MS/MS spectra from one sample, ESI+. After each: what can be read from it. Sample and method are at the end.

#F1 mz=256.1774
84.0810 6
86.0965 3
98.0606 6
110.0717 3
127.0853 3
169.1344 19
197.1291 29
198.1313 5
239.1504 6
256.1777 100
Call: Assigned ions: 239.1504 C11H19N4O2+, 197.1291 C10H17N2O2+, 169.1344 C9H17N2O+, 98.0606 C5H8NO+, 86.0965 C5H12N+, 84.0810 C5H10N+. Ion C11H22N5O2+, likely [M+H]+ of C11H21N5O2; structure open. Class: Carboxylic acids and derivatives. Confidence 0.91. RT 45 s.
Structure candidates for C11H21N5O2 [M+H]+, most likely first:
CC(C)C1NC(=O)C(CCCNC(=N)N)NC1=O (in silico): 0.11
something else: 0.89

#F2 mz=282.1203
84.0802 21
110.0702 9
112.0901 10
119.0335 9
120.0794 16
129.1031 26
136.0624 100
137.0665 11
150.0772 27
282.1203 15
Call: Ion C11H16N5O4+, likely [M+H]+ of C11H15N5O4; structure open. Confidence 0.90. RT 46 s.

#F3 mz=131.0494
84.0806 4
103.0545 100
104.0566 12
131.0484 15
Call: Ion formula C9H7O+; adduct and structure open. Confidence 0.99. RT 44 s.

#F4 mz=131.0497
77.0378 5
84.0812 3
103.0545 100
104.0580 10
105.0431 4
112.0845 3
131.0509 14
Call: Ion formula C9H7O+; adduct and structure open. Confidence 0.99. RT 43 s.

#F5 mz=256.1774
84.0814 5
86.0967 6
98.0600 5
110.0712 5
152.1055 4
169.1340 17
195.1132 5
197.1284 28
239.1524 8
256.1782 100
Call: Main product ions: 197.1284 C10H17N2O2+, 169.1340 C9H17N2O+, 110.0712 C5H8N3+, 98.0600 C5H8NO+, 86.0967 C5H12N+, 84.0814 C5H10N+. Ion C11H22N5O2+, likely [M+H]+ of C11H21N5O2; structure open. Class: Carboxylic acids and derivatives. Confidence 0.91. RT 43 s.
Structure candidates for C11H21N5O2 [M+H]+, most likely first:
CC(C)C1NC(=O)C(CCCNC(=N)N)NC1=O (in silico): 0.11
something else: 0.89

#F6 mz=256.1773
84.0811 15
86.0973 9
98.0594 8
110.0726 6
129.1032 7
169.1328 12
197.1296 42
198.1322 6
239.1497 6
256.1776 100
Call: Fragment formulas: 239.1497 C11H19N4O2+, 197.1296 C10H17N2O2+, 129.1032 C6H13N2O+, 98.0594 C5H8NO+, 86.0973 C5H12N+, 84.0811 C5H10N+. Ion C11H22N5O2+, likely [M+H]+ of C11H21N5O2; structure open. Class: Carboxylic acids and derivatives. Confidence 0.90. RT 47 s.
Structure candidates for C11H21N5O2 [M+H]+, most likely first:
CC(C)C1NC(=O)C(CCCNC(=N)N)NC1=O (in silico): 0.11
something else: 0.89

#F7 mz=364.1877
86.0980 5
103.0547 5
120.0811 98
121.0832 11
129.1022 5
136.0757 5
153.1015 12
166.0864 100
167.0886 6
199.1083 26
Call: Main product ions: 166.0864 C9H12NO2+, 120.0811 C8H10N+. Ion C18H26N3O5+, likely [M+H]+ of C18H25N3O5; structure open. Confidence 0.96. RT 43 s.

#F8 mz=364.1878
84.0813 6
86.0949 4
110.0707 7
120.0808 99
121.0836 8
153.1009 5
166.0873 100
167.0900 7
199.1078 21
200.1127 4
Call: Ion C18H26N3O5+, likely [M+H]+ of C18H25N3O5; structure open. Confidence 0.96. RT 42 s.

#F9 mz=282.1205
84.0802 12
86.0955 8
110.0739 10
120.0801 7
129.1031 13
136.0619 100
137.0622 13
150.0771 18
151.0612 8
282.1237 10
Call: Fragments: 151.0612 C6H7N4O+, 136.0619 C5H6N5+, 129.1031 C6H13N2O+, 84.0802 C5H10N+. Ion C11H16N5O4+, likely [M+H]+ of C11H15N5O4; structure open. Confidence 0.96. RT 47 s.

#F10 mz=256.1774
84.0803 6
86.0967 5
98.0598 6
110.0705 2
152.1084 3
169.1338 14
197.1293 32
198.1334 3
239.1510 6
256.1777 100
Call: Ion C11H22N5O2+, likely [M+H]+ of C11H21N5O2; structure open. Class: Carboxylic acids and derivatives. Confidence 0.92. RT 44 s.
Structure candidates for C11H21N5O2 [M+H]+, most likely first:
CC(C)C1NC(=O)C(CCCNC(=N)N)NC1=O (in silico): 0.11
something else: 0.89

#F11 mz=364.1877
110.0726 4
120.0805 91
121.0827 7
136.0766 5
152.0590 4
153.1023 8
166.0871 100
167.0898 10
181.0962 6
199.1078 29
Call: Ion C18H26N3O5+, likely [M+H]+ of C18H25N3O5; structure open. Confidence 0.96. RT 41 s.

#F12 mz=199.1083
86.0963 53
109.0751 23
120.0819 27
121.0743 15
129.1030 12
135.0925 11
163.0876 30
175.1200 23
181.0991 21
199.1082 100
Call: Fragment formulas: 163.0876 C9H11N2O+, 120.0819 C8H10N+, 86.0963 C5H12N+. Ion C9H15N2O3+, likely [M+H]+ of C9H14N2O3; structure open. Confidence 0.72. RT 50 s.
Structure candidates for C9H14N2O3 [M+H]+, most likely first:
2-Methyl-3-(2',3',4'-trihydroxybutyl)pyrazine, Cc1nccnc1CC(O)C(O)CO: 0.41
4-(6-methylpyrazin-2-yl)butane-1,2,3-triol, Cc1cncc(CC(O)C(O)CO)n1: 0.10
something else: 0.49

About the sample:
Species: Eggerthella lenta
Instrument: maXis
Preparation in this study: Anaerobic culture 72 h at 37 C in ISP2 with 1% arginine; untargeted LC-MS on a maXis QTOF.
Run details: strain: 22C; setting: anaerobic, 37 C; medium: ISP2 with 1% arginine; method: maXis; time: 72 h
Data set: UCSF E lenta cultures of 30 isolates
Keywords: culture
